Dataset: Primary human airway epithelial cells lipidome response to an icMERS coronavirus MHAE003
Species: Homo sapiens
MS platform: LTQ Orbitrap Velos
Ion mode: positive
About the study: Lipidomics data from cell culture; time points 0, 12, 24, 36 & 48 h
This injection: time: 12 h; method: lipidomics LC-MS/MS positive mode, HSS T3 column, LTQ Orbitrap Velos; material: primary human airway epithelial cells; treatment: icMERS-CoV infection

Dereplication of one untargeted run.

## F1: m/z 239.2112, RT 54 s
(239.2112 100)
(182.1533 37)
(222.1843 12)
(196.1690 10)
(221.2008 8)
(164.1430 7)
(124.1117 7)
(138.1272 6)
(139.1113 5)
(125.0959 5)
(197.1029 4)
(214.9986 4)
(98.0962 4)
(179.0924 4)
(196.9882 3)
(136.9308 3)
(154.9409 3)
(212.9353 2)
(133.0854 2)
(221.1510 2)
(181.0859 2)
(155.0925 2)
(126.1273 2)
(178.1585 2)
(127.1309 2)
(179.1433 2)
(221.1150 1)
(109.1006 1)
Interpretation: Ion formula C14H27N2O+; adduct and structure open. (p = 0.95).
Assigned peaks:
  m/z 239.2112 precursor
  m/z 222.1843 C14H24NO+ loss of NH3
  m/z 221.2008 C14H25N2+ loss of H2O
  m/z 196.1690 C12H22NO+ loss of C2H5N
  m/z 182.1533 C11H20NO+ loss of C3H7N
  m/z 179.1433 C12H19O+ loss of C2H8N2
  m/z 178.1585 C12H20N+ loss of C2H7NO
  m/z 164.1430 C11H18N+ loss of C3H9NO
  m/z 139.1113 C9H15O+ loss of C5H12N2
  m/z 138.1272 C9H16N+ loss of C5H11NO
  m/z 126.1273 C8H16N+ loss of C6H11NO
  m/z 125.0959 C8H13O+ loss of C6H14N2
  m/z 124.1117 C8H14N+ loss of C6H13NO
  m/z 98.0962 C6H12N+ loss of C8H15NO

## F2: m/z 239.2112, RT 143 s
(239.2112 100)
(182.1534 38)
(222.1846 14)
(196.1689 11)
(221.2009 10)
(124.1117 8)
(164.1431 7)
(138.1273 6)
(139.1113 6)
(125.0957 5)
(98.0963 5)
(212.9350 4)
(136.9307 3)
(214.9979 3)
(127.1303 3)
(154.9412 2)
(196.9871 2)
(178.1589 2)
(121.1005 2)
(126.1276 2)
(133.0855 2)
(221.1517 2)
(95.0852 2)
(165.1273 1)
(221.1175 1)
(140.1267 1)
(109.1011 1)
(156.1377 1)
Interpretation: Ion formula C14H27N2O+; adduct and structure open. (p = 0.95).
Assigned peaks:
  m/z 239.2112 precursor
  m/z 222.1846 C14H24NO+ loss of NH3
  m/z 221.2009 C14H25N2+ loss of H2O
  m/z 196.1689 C12H22NO+ loss of C2H5N
  m/z 182.1534 C11H20NO+ loss of C3H7N
  m/z 178.1589 C12H20N+ loss of C2H7NO
  m/z 164.1431 C11H18N+ loss of C3H9NO
  m/z 139.1113 C9H15O+ loss of C5H12N2
  m/z 138.1273 C9H16N+ loss of C5H11NO
  m/z 126.1276 C8H16N+ loss of C6H11NO
  m/z 125.0957 C8H13O+ loss of C6H14N2
  m/z 124.1117 C8H14N+ loss of C6H13NO
  m/z 121.1005 C9H13+ loss of C5H14N2O
  m/z 98.0963 C6H12N+ loss of C8H15NO
  m/z 95.0852 C7H11+ loss of C7H16N2O

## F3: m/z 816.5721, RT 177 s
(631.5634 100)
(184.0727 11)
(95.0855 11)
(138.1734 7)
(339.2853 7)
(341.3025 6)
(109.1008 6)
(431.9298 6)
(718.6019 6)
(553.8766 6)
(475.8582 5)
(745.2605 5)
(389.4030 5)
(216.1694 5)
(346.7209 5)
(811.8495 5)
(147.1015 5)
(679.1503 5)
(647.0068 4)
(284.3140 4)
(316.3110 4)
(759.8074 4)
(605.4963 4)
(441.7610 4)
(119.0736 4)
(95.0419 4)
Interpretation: PS 38:2, C44H82NO10P, [M+H]+; phosphatidylserine by its class-specific fragments.
Assigned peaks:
  m/z 631.5634 C41H75O4+ loss of C3H8NO6P
  m/z 341.3025 C21H41O3+
  m/z 147.1015 C7H15O3+
  m/z 109.1008 C8H13+
  m/z 95.0855 C7H11+

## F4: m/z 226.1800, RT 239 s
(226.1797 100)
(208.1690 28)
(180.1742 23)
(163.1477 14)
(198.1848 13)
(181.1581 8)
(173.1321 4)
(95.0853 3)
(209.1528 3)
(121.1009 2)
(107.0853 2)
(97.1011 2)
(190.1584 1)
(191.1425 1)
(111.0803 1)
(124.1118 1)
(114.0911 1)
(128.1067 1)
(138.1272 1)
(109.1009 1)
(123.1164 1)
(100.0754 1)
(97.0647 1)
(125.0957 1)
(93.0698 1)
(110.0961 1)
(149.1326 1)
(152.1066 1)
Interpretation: Ion formula C13H24NO2+; adduct and structure open. (p = 1.00).
Assigned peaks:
  m/z 226.1797 precursor
  m/z 209.1528 C13H21O2+ loss of NH3
  m/z 208.1690 C13H22NO+ loss of H2O
  m/z 198.1848 C12H24NO+ loss of CO
  m/z 191.1425 C13H19O+ loss of H2O + NH3
  m/z 190.1584 C13H20N+ loss of 2 H2O
  m/z 181.1581 C12H21O+ loss of CH3NO
  m/z 180.1742 C12H22N+ loss of CH2O2
  m/z 173.1321 C13H17+ loss of 2 H2O + NH3
  m/z 163.1477 C12H19+ loss of CH5NO2
  m/z 124.1118 C8H14N+ loss of C5H10O2
  m/z 121.1009 C9H13+ loss of C4H11NO2
  m/z 114.0911 C6H12NO+ loss of C7H12O
  m/z 111.0803 C7H11O+ loss of C6H13NO
  m/z 107.0853 C8H11+ loss of C5H13NO2
  m/z 97.1011 C7H13+ loss of C6H11NO2
  m/z 95.0853 C7H11+ loss of C6H13NO2

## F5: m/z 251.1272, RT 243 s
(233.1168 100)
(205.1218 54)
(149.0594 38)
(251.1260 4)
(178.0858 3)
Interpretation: C14H19O4+; most likely C14H18O4 as [M+H]+. No structure assigned. Class: Organooxygen compounds. (p = 0.99).
Assigned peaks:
  m/z 251.1260 precursor
  m/z 233.1168 C14H17O3+ loss of H2O
  m/z 205.1218 C13H17O2+ loss of CH2O2
  m/z 149.0594 C9H9O2+ loss of C5H10O2
Candidates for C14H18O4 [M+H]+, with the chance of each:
  0.22 5-(4-ethoxyphenyl)-3-methyl-5-oxopentanoic acid, CCOc1ccc(C(=O)CC(C)CC(=O)O)cc1
  0.17 6-(4-ethoxyphenyl)-6-oxohexanoic acid, CCOc1ccc(C(=O)CCCCC(=O)O)cc1
  0.61 something else

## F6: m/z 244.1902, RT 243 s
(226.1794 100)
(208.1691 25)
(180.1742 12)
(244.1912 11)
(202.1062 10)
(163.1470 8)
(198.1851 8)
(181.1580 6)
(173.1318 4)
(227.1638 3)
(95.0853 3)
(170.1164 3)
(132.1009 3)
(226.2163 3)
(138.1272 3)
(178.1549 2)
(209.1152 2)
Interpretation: C13H26NO3+; most likely C13H25NO3 as [M+H]+. No structure assigned. (p = 0.97).
Assigned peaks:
  m/z 244.1912 precursor
  m/z 226.1794 C13H24NO2+ loss of H2O
  m/z 208.1691 C13H22NO+ loss of 2 H2O
  m/z 198.1851 C12H24NO+ loss of CH2O2
  m/z 181.1580 C12H21O+ loss of CH5NO2
  m/z 180.1742 C12H22N+ loss of CH2O2 + H2O
  m/z 173.1318 C13H17+ loss of H9NO3
  m/z 163.1470 C12H19+ loss of CH7NO3
Candidates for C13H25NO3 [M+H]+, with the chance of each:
  0.08 13-amino-13-oxotridecanoic acid, NC(=O)CCCCCCCCCCCC(=O)O (in silico)
  0.05 N-Undecanoylglycine, CCCCCCCCCCC(=O)NCC(=O)O
  0.04 NCCCC(=O)CCCCCCCCC(=O)O (in silico)
  0.83 something else

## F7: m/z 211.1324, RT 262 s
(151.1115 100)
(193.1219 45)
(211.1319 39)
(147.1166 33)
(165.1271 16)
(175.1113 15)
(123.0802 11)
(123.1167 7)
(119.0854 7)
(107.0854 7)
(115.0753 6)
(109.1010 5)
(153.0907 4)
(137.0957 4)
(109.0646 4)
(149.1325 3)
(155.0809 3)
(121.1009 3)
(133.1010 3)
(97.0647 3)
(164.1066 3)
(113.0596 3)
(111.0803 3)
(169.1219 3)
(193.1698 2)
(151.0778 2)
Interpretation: C12H19O3+; most likely C12H18O3 as [M+H]+. No structure assigned. (p = 0.85).
Assigned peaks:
  m/z 211.1319 precursor
  m/z 193.1219 C12H17O2+ loss of H2O
  m/z 175.1113 C12H15O+ loss of 2 H2O
  m/z 165.1271 C11H17O+ loss of CH2O2
  m/z 153.0907 C9H13O2+ loss of C3H6O
  m/z 151.1115 C10H15O+ loss of C2H4O2
  m/z 147.1166 C11H15+ loss of CH2O2 + H2O
  m/z 137.0957 C9H13O+ loss of C3H6O2
  m/z 123.1167 C9H15+ loss of C3H4O3
  m/z 123.0802 C8H11O+ loss of C4H8O2
  m/z 119.0854 C9H11+ loss of C3H8O3
  m/z 115.0753 C6H11O2+ loss of C6H8O
  m/z 109.1010 C8H13+ loss of C4H6O3
  m/z 107.0854 C8H11+ loss of C4H8O3

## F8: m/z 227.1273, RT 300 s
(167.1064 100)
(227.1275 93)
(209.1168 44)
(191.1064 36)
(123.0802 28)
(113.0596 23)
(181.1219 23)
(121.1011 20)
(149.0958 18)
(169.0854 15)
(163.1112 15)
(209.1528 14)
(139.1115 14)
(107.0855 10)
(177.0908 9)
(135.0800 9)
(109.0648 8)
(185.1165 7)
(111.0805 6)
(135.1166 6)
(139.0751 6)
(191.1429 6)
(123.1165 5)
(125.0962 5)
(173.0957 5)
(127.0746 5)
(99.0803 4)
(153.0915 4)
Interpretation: C12H19O4+; most likely C12H18O4 as [M+H]+. No structure assigned. (p = 0.90).
Assigned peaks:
  m/z 227.1275 precursor
  m/z 209.1168 C12H17O3+ loss of H2O
  m/z 191.1064 C12H15O2+ loss of 2 H2O
  m/z 185.1165 C10H17O3+ loss of C2H2O
  m/z 181.1219 C11H17O2+ loss of CH2O2
  m/z 177.0908 C11H13O2+ loss of CH6O2
  m/z 173.0957 C12H13O+ loss of 3 H2O
  m/z 169.0854 C9H13O3+ loss of C3H6O
  m/z 167.1064 C10H15O2+ loss of C2H4O2
  m/z 163.1112 C11H15O+ loss of CH2O2 + H2O
  m/z 153.0915 C9H13O2+ loss of C3H6O2
  m/z 149.0958 C10H13O+ loss of C2H6O3
  m/z 139.1115 C9H15O+ loss of C3H4O3
  m/z 139.0751 C8H11O2+ loss of C4H8O2
  m/z 135.1166 C10H15+ loss of C2H4O4
  m/z 135.0800 C9H11O+ loss of C3H8O3
  m/z 127.0746 C7H11O2+ loss of C5H8O2
  m/z 125.0962 C8H13O+ loss of C4H6O3
  m/z 123.1165 C9H15+ loss of C3H4O4
  m/z 123.0802 C8H11O+ loss of C4H8O3
  m/z 121.1011 C9H13+ loss of C3H6O4
  m/z 113.0596 C6H9O2+ loss of C6H10O2
  m/z 111.0805 C7H11O+ loss of C5H8O3
  m/z 109.0648 C7H9O+ loss of C5H10O3
  m/z 107.0855 C8H11+ loss of C4H8O4
  m/z 99.0803 C6H11O+ loss of C6H8O3

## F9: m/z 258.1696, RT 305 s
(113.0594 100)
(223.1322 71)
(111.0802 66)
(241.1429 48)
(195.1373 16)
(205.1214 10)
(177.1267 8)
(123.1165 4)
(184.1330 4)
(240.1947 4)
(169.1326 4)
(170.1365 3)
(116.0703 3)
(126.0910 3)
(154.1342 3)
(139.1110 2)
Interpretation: Ion formula C13H24NO4+; adduct and structure open. (p = 1.00).
Assigned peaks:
  m/z 241.1429 C13H21O4+ loss of NH3
  m/z 223.1322 C13H19O3+ loss of H2O + NH3
  m/z 205.1214 C13H17O2+ loss of 2 H2O + NH3
  m/z 195.1373 C12H19O2+ loss of CH5NO2
  m/z 184.1330 C10H18NO2+ loss of C3H6O2
  m/z 177.1267 C12H17O+ loss of CH7NO3
  m/z 123.1165 C9H15+ loss of C4H9NO4
  m/z 113.0594 C6H9O2+ loss of C7H15NO2
  m/z 111.0802 C7H11O+ loss of C6H13NO3

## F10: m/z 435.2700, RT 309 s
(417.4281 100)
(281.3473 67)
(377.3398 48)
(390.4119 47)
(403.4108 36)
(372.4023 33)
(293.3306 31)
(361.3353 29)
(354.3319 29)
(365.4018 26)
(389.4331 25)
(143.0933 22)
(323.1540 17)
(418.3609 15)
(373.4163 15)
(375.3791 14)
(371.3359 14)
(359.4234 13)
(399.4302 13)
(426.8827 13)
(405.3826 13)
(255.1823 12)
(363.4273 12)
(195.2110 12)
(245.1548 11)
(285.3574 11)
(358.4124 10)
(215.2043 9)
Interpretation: No annotation.

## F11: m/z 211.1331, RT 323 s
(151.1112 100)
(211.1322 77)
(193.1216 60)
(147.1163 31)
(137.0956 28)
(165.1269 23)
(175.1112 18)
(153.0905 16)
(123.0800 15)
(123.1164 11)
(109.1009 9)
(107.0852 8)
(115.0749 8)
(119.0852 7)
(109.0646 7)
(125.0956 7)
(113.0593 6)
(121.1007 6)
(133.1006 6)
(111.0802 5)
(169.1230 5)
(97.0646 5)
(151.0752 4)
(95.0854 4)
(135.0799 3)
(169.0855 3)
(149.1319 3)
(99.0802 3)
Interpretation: C12H19O3+; most likely C12H18O3 as [M+H]+. No structure assigned. (p = 0.84).
Assigned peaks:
  m/z 211.1322 precursor
  m/z 193.1216 C12H17O2+ loss of H2O
  m/z 175.1112 C12H15O+ loss of 2 H2O
  m/z 169.1230 C10H17O2+ loss of C2H2O
  m/z 165.1269 C11H17O+ loss of CH2O2
  m/z 153.0905 C9H13O2+ loss of C3H6O
  m/z 151.1112 C10H15O+ loss of C2H4O2
  m/z 151.0752 C9H11O2+ loss of C3H8O
  m/z 147.1163 C11H15+ loss of CH2O2 + H2O
  m/z 137.0956 C9H13O+ loss of C3H6O2
  m/z 133.1006 C10H13+ loss of C2H6O3
  m/z 125.0956 C8H13O+ loss of C4H6O2
  m/z 123.1164 C9H15+ loss of C3H4O3
  m/z 123.0800 C8H11O+ loss of C4H8O2
  m/z 121.1007 C9H13+ loss of C3H6O3
  m/z 119.0852 C9H11+ loss of C3H8O3
  m/z 115.0749 C6H11O2+ loss of C6H8O
  m/z 113.0593 C6H9O2+ loss of C6H10O
  m/z 111.0802 C7H11O+ loss of C5H8O2
  m/z 109.1009 C8H13+ loss of C4H6O3
  m/z 109.0646 C7H9O+ loss of C5H10O2
  m/z 107.0852 C8H11+ loss of C4H8O3
  m/z 97.0646 C6H9O+ loss of C6H10O2

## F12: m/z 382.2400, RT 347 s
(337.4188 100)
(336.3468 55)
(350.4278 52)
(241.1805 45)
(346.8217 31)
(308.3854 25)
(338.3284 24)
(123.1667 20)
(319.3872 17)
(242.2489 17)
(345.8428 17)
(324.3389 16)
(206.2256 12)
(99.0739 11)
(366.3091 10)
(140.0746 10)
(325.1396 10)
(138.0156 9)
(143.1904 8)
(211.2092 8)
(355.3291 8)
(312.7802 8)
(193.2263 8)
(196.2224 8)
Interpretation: Unknown.

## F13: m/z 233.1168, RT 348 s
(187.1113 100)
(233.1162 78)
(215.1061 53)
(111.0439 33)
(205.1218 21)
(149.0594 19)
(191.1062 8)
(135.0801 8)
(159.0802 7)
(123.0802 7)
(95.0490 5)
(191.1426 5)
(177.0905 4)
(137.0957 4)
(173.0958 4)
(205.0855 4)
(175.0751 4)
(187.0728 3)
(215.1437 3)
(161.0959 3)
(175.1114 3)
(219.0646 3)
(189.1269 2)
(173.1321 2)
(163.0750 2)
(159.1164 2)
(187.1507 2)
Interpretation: C14H17O3+; most likely C14H16O3 as [M+H]+. No structure assigned. (p = 0.70).
Assigned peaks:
  m/z 233.1162 precursor
  m/z 215.1061 C14H15O2+ loss of H2O
  m/z 205.1218 C13H17O2+ loss of CO
  m/z 191.1062 C12H15O2+ loss of C2H2O
  m/z 187.1113 C13H15O+ loss of CH2O2
  m/z 159.0802 C11H11O+ loss of C3H6O2
  m/z 149.0594 C9H9O2+ loss of C5H8O
  m/z 135.0801 C9H11O+ loss of C5H6O2
  m/z 123.0802 C8H11O+ loss of C6H6O2
  m/z 111.0439 C6H7O2+ loss of C8H10O
  m/z 95.0490 C6H7O+ loss of C8H10O2

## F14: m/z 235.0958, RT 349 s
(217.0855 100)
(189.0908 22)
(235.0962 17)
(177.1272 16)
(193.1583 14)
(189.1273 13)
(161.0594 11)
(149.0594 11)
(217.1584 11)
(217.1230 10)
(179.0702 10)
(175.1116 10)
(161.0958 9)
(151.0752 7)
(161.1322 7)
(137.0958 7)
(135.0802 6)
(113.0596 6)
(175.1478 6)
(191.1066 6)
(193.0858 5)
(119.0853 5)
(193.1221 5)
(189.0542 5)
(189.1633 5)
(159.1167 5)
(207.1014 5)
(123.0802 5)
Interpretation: C13H15O4+; most likely C13H14O4 as [M+H]+. No structure assigned. (p = 0.95).
Assigned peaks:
  m/z 235.0962 precursor
  m/z 217.0855 C13H13O3+ loss of H2O
  m/z 207.1014 C12H15O3+ loss of CO
  m/z 193.0858 C11H13O3+ loss of C2H2O
  m/z 191.1066 C12H15O2+ loss of CO2
  m/z 189.0908 C12H13O2+ loss of CH2O2
  m/z 189.0542 C11H9O3+ loss of C2H6O
  m/z 179.0702 C10H11O3+ loss of C3H4O
  m/z 161.0958 C11H13O+ loss of C2H2O3
  m/z 161.0594 C10H9O2+ loss of C3H6O2
  m/z 151.0752 C9H11O2+ loss of C4H4O2
  m/z 149.0594 C9H9O2+ loss of C4H6O2
  m/z 137.0958 C9H13O+ loss of C4H2O3
  m/z 135.0802 C9H11O+ loss of C4H4O3
  m/z 123.0802 C8H11O+ loss of C5H4O3
  m/z 119.0853 C9H11+ loss of C4H4O4
  m/z 113.0596 C6H9O2+ loss of C7H6O2

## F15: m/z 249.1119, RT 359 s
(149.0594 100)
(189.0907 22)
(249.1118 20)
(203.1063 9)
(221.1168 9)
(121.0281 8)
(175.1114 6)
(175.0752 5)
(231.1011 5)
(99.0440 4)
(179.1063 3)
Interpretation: Ion formula C14H17O4+; adduct and structure open. (p = 1.00).
Assigned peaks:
  m/z 249.1118 precursor
  m/z 231.1011 C14H15O3+ loss of H2O
  m/z 221.1168 C13H17O3+ loss of CO
  m/z 203.1063 C13H15O2+ loss of CH2O2
  m/z 189.0907 C12H13O2+ loss of C2H4O2
  m/z 175.1114 C12H15O+ loss of C2H2O3
  m/z 175.0752 C11H11O2+ loss of C3H6O2
  m/z 149.0594 C9H9O2+ loss of C5H8O2
  m/z 121.0281 C7H5O2+ loss of C7H12O2

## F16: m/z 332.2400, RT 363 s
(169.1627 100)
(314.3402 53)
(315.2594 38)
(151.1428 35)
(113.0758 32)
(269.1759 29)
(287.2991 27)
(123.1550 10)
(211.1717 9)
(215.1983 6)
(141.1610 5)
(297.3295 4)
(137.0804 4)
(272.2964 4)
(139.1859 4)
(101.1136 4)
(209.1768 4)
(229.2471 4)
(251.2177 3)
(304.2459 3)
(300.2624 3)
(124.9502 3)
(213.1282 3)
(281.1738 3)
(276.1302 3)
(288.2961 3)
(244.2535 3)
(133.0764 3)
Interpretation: Unknown.

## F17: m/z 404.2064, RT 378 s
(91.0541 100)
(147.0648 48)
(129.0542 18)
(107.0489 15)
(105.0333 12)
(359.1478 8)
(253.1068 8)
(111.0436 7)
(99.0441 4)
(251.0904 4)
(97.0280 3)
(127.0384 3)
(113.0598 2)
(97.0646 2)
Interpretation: Ion formula C22H30NO6+; adduct and structure open. (p = 0.94).
Assigned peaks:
  m/z 359.1478 C20H23O6+ loss of C2H7N
  m/z 253.1068 C13H17O5+ loss of C9H13NO
  m/z 147.0648 C6H11O4+
  m/z 129.0542 C6H9O3+
  m/z 111.0436 C6H7O2+
  m/z 107.0489 C7H7O+
  m/z 105.0333 C7H5O+
  m/z 99.0441 C5H7O2+
  m/z 91.0541 C7H7+

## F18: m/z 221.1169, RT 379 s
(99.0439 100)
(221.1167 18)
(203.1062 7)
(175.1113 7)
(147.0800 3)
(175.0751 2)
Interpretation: Ion formula C13H17O3+; adduct and structure open. (p = 1.00).
Assigned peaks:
  m/z 221.1167 precursor
  m/z 203.1062 C13H15O2+ loss of H2O
  m/z 175.1113 C12H15O+ loss of CH2O2
  m/z 99.0439 C5H7O2+ loss of C8H10O

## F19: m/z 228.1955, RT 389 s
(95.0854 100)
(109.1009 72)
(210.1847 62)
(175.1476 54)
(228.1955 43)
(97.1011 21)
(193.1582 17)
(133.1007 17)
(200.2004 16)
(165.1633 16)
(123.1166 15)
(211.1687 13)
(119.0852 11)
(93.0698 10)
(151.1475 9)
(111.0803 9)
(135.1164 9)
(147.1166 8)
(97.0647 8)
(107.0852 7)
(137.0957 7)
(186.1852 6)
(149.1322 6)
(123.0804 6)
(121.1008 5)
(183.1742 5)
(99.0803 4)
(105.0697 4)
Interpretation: Ion formula C13H26NO2+; adduct and structure open. Class: Fatty Acyls. (p = 1.00).
Assigned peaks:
  m/z 228.1955 precursor
  m/z 211.1687 C13H23O2+ loss of NH3
  m/z 210.1847 C13H24NO+ loss of H2O
  m/z 200.2004 C12H26NO+ loss of CO
  m/z 193.1582 C13H21O+ loss of H2O + NH3
  m/z 186.1852 C11H24NO+ loss of C2H2O
  m/z 183.1742 C12H23O+ loss of CH3NO
  m/z 175.1476 C13H19+ loss of 2 H2O + NH3
  m/z 165.1633 C12H21+ loss of CH5NO2
  m/z 151.1475 C11H19+ loss of C2H7NO2
  m/z 149.1322 C11H17+ loss of C2H9NO2
  m/z 147.1166 C11H15+ loss of C2H11NO2
  m/z 135.1164 C10H15+ loss of C3H11NO2
  m/z 133.1007 C10H13+ loss of C3H13NO2
  m/z 123.1166 C9H15+ loss of C4H11NO2
  m/z 123.0804 C8H11O+ loss of C5H15NO
  m/z 121.1008 C9H13+ loss of C4H13NO2
  m/z 119.0852 C9H11+ loss of C4H15NO2
  m/z 111.0803 C7H11O+ loss of C6H15NO
  m/z 109.1009 C8H13+ loss of C5H13NO2
  m/z 107.0852 C8H11+ loss of C5H15NO2
  m/z 99.0803 C6H11O+ loss of C7H15NO
  m/z 97.1011 C7H13+ loss of C6H13NO2
  m/z 97.0647 C6H9O+ loss of C7H17NO
  m/z 95.0854 C7H11+ loss of C6H15NO2
  m/z 93.0698 C7H9+ loss of C6H17NO2

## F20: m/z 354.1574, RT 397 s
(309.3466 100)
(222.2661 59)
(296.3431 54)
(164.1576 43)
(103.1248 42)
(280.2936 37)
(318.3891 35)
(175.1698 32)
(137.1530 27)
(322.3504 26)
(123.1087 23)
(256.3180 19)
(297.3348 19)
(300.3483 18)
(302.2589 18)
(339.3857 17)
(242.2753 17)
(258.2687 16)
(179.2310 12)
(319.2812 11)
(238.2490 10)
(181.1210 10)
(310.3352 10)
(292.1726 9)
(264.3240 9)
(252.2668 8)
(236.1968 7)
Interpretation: No annotation.

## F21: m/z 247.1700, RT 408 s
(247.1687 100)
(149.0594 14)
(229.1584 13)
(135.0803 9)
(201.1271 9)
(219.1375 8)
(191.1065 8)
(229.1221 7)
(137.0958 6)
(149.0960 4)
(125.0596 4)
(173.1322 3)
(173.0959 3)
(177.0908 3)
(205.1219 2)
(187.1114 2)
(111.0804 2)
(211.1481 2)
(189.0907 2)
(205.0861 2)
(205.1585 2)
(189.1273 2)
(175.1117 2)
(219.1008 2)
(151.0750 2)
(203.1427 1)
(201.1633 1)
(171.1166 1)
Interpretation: Ion formula C16H23O2+; adduct and structure open. (p = 0.92).
Assigned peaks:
  m/z 247.1687 precursor
  m/z 229.1584 C16H21O+ loss of H2O
  m/z 219.1375 C14H19O2+ loss of C2H4
  m/z 211.1481 C16H19+ loss of 2 H2O
  m/z 205.1585 C14H21O+ loss of C2H2O
  m/z 205.1219 C13H17O2+ loss of C3H6
  m/z 203.1427 C14H19O+ loss of C2H4O
  m/z 201.1633 C15H21+ loss of CH2O2
  m/z 201.1271 C14H17O+ loss of C2H6O
  m/z 191.1065 C12H15O2+ loss of C4H8
  m/z 189.1273 C13H17O+ loss of C3H6O
  m/z 189.0907 C12H13O2+ loss of C4H10
  m/z 187.1114 C13H15O+ loss of C3H8O
  m/z 177.0908 C11H13O2+ loss of C5H10
  m/z 175.1117 C12H15O+ loss of C4H8O
  m/z 173.1322 C13H17+ loss of C3H6O2
  m/z 173.0959 C12H13O+ loss of C4H10O
  m/z 171.1166 C13H15+ loss of C3H8O2
  m/z 151.0750 C9H11O2+ loss of C7H12
  m/z 149.0960 C10H13O+ loss of C6H10O
  m/z 149.0594 C9H9O2+ loss of C7H14
  m/z 137.0958 C9H13O+ loss of C7H10O
  m/z 135.0803 C9H11O+ loss of C7H12O
  m/z 125.0596 C7H9O2+ loss of C9H14
  m/z 111.0804 C7H11O+ loss of C9H12O

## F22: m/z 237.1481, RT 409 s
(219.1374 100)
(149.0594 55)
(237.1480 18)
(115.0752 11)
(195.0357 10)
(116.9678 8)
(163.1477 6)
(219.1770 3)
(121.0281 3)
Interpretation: Ion formula C14H21O3+; adduct and structure open. Class: Organooxygen compounds. (p = 1.00).
Assigned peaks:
  m/z 237.1480 precursor
  m/z 219.1374 C14H19O2+ loss of H2O
  m/z 163.1477 C12H19+ loss of C2H2O3
  m/z 149.0594 C9H9O2+ loss of C5H12O
  m/z 115.0752 C6H11O2+ loss of C8H10O
